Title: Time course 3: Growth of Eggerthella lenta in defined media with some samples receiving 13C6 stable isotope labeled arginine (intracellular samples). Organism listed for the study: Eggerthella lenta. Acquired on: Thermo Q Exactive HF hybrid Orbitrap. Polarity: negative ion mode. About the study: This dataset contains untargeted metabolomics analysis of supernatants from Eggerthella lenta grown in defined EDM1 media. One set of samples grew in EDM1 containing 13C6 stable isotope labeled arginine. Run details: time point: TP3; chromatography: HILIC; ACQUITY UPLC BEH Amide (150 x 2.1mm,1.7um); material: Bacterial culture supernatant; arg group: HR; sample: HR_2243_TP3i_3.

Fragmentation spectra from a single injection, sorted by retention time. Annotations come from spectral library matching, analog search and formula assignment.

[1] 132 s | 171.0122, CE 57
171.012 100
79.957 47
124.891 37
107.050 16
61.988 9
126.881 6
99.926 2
The ion is C7H7O3S-. Class: Benzene and substituted derivatives. (p = 1.00).
Peaks: m/z 171.012 C7H7O3S- (precursor); m/z 107.050 C7H7O- (loss of O2S)

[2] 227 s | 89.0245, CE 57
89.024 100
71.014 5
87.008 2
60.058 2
C3H5O3-; most likely C3H6O3 as [M-H]-. No structure assigned. (p = 0.91).
Ranked candidates for C3H6O3 [M-H]-: 1,1-dihydroxypropan-2-one, CC(=O)C(O)O, p=13%; Dihydroxyacetone, O=C(CO)CO, p=8%; none of these, p=79%
Peaks: m/z 89.024 C3H5O3- (precursor); m/z 71.014 C3H3O2- (loss of H2O)

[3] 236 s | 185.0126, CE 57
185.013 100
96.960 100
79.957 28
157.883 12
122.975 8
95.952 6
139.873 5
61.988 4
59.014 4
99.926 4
C4H9O6S-; most likely C4H10O6S as [M-H]-. No structure assigned. Class: Organic sulfuric acids and derivatives. (p = 0.99).
Ranked candidates for C4H10O6S [M-H]-: 2-(2-hydroxyethoxy)ethyl hydrogen sulfate, O=S(=O)(O)OCCOCCO (in silico), p=20%; none of these, p=80%
Peaks: m/z 185.013 C4H9O6S- (precursor); m/z 122.975 C2H3O4S- (loss of C2H6O2); m/z 96.960 HO4S- (loss of C4H8O2); m/z 59.014 C2H3O2-

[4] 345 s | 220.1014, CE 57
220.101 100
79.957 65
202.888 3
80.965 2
C9H18NO3S-; most likely C9H19NO3S as [M-H]-. No structure assigned. (p = 0.97).
Ranked candidates for C9H19NO3S [M-H]-: CAPS, O=S(=O)(O)CCCNC1CCCCC1, p=46%; C[N+]1(CCCS(=O)(=O)[O-])CCCCC1, p=7%; none of these, p=47%

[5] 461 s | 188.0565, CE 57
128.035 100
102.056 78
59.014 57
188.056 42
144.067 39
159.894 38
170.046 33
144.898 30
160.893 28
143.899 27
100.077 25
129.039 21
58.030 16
C7H11NO5, [M-H]-: N-acetyl-dl-glutamic acid or an isomer (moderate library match). CC(=O)NC(CCC(=O)O)C(=O)O. Compound class: Organic acids and derivatives > Carboxylic acids and derivatives.
Peaks: m/z 188.056 C7H10NO5- (precursor); m/z 170.046 C7H8NO4- (loss of H2O); m/z 144.067 C6H10NO3- (loss of CO2); m/z 128.035 C5H6NO3- (loss of C2H4O2); m/z 102.056 C4H8NO2- (loss of C3H2O3); m/z 100.077 C5H10NO- (loss of C2O4); m/z 59.014 C2H3O2-; m/z 58.030 C2H4NO-

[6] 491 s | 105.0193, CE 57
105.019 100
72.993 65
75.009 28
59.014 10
The ion is C3H5O4-. (p = 1.00).
Peaks: m/z 105.019 C3H5O4- (precursor); m/z 75.009 C2H3O3- (loss of CH2O); m/z 72.993 C2HO3- (loss of CH4O); m/z 59.014 C2H3O2- (loss of CH2O2)

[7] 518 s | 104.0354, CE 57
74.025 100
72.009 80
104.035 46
C3H6NO3-; most likely C3H7NO3 as [M-H]-. No structure assigned. (p = 0.94).
Ranked candidates for C3H7NO3 [M-H]-: SERINE, NC(CO)C(=O)O, p=48%; 2,3-dihydroxypropanamide, NC(=O)C(O)CO, p=9%; none of these, p=43%
Peaks: m/z 104.035 C3H6NO3- (precursor); m/z 74.025 C2H4NO2- (loss of CH2O); m/z 72.009 C2H2NO2- (loss of CH4O)

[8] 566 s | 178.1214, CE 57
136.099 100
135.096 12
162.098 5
No annotation.

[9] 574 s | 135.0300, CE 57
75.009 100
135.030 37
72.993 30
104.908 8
The ion is C4H7O5-. (p = 1.00).
Peaks: m/z 135.030 C4H7O5- (precursor); m/z 75.009 C2H3O3- (loss of C2H4O2); m/z 72.993 C2HO3- (loss of C2H6O2)
